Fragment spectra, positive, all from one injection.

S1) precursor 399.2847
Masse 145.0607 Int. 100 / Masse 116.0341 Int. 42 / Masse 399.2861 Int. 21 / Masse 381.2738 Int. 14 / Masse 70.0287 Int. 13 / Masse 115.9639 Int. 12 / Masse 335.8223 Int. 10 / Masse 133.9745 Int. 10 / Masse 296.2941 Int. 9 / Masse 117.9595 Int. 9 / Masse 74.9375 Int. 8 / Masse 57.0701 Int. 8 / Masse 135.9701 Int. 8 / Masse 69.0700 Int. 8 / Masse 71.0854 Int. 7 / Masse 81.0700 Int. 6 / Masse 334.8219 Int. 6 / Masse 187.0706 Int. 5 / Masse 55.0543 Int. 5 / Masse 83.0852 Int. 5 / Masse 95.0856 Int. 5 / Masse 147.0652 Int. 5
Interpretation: Ion formula C21H39N2O5+; adduct and structure open. Confidence 0.92. Observed at 7.3 min.
Assigned peaks: 55.0543 = C4H7+; 57.0701 = C4H9+; 69.0700 = C5H9+; 70.0287 = C3H4NO+; 71.0854 = C5H11+; 81.0700 = C6H9+; 83.0852 = C6H11+; 95.0856 = C7H11+; 116.0341 = C4H6NO3+; 145.0607 = C5H9N2O3+; 187.0706 = C7H11N2O4+; 296.2941 = C19H38NO+ (loss of C2HNO4); 381.2738 = C21H37N2O4+ (loss of H2O); 399.2861 = C21H39N2O5+ (precursor)

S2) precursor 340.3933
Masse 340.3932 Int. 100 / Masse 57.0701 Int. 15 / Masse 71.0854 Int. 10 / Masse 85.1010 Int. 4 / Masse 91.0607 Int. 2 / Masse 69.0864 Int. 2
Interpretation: Ion formula C23H50N+; adduct and structure open. Confidence 0.95. Observed at 7.9 min.
Assigned peaks: 57.0701 = C4H9+; 71.0854 = C5H11+; 85.1010 = C6H13+; 340.3932 = C23H50N+ (precursor)

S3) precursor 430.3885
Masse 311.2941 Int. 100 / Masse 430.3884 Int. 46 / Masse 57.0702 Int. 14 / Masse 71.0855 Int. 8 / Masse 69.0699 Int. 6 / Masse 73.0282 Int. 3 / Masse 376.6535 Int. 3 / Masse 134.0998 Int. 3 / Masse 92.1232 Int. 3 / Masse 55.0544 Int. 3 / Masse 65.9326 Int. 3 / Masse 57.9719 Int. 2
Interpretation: Ion formula C25H52NO4+; adduct and structure open. Likely class: Fatty Acyls. Confidence 0.93. Observed at 7.4 min.
Assigned peaks: 57.0702 = C4H9+; 69.0699 = C5H9+; 71.0855 = C5H11+; 311.2941 = C20H39O2+ (loss of C5H13NO2); 430.3884 = C25H52NO4+ (precursor)

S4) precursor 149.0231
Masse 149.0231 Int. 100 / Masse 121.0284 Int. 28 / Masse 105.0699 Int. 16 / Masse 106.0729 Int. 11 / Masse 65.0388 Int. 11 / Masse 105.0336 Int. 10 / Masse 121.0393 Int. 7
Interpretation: Ion formula C8H5O3+; adduct and structure open. Confidence 1.00. Observed at 8.7 min.
Assigned peaks: 65.0388 = C5H5+ (loss of C3O3); 105.0336 = C7H5O+ (loss of CO2); 121.0284 = C7H5O2+ (loss of CO); 149.0231 = C8H5O3+ (precursor)

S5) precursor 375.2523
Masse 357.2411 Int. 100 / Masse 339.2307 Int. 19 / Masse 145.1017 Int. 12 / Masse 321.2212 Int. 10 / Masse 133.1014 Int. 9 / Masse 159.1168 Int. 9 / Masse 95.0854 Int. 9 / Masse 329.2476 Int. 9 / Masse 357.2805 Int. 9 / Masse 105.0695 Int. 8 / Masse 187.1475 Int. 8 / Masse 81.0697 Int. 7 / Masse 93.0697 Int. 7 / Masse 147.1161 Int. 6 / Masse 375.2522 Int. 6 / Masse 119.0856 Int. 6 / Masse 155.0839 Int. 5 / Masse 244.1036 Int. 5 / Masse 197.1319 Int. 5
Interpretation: Level 3: related to the [M+H-H2O]+ ion of 12-Ketolithocholic acid, CC(CCC(=O)O)C1CCC2C3CCC4CC(O)CCC4(C)C3CC(=O)C12C, with +O -CH2 (+1.9793 Da). That gives C23H35O4+. Treat the relationship as a lead only. Observed at 6.3 min.
Assigned peaks: 81.0697 = C6H9+; 95.0854 = C7H11+; 119.0856 = C9H11+; 133.1014 = C10H13+; 145.1017 = C11H13+; 147.1161 = C11H15+; 159.1168 = C12H15+; 187.1475 = C14H19+ (loss of C9H16O4); 321.2212 = C23H29O+ (loss of 3 H2O); 329.2476 = C22H33O2+ (loss of CH2O2); 339.2307 = C23H31O2+ (loss of 2 H2O); 357.2411 = C23H33O3+ (loss of H2O); 375.2522 = C23H35O4+ (precursor)

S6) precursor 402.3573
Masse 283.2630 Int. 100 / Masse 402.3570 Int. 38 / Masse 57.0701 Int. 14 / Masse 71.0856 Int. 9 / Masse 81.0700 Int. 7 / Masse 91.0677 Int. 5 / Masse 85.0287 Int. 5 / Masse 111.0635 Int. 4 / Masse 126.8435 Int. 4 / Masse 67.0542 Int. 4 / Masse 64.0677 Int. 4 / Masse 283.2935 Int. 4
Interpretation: Ion formula C23H48NO4+; adduct and structure open. Confidence 0.99. Observed at 7.0 min.
Assigned peaks: 57.0701 = C4H9+; 67.0542 = C5H7+; 71.0856 = C5H11+; 81.0700 = C6H9+; 85.0287 = C4H5O2+; 283.2630 = C18H35O2+ (loss of C5H13NO2); 402.3570 = C23H48NO4+ (precursor)

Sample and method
Source: Mus musculus
Mass spectrometer: Q Exactive
Study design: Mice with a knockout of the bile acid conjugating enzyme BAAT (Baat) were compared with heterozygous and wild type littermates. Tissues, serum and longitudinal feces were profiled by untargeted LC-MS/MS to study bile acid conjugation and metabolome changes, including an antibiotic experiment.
This injection: material: feces; genotype: heterozygous Baat knockout; extract: 70% methanol
Study: BAAT knockout mouse metabolome
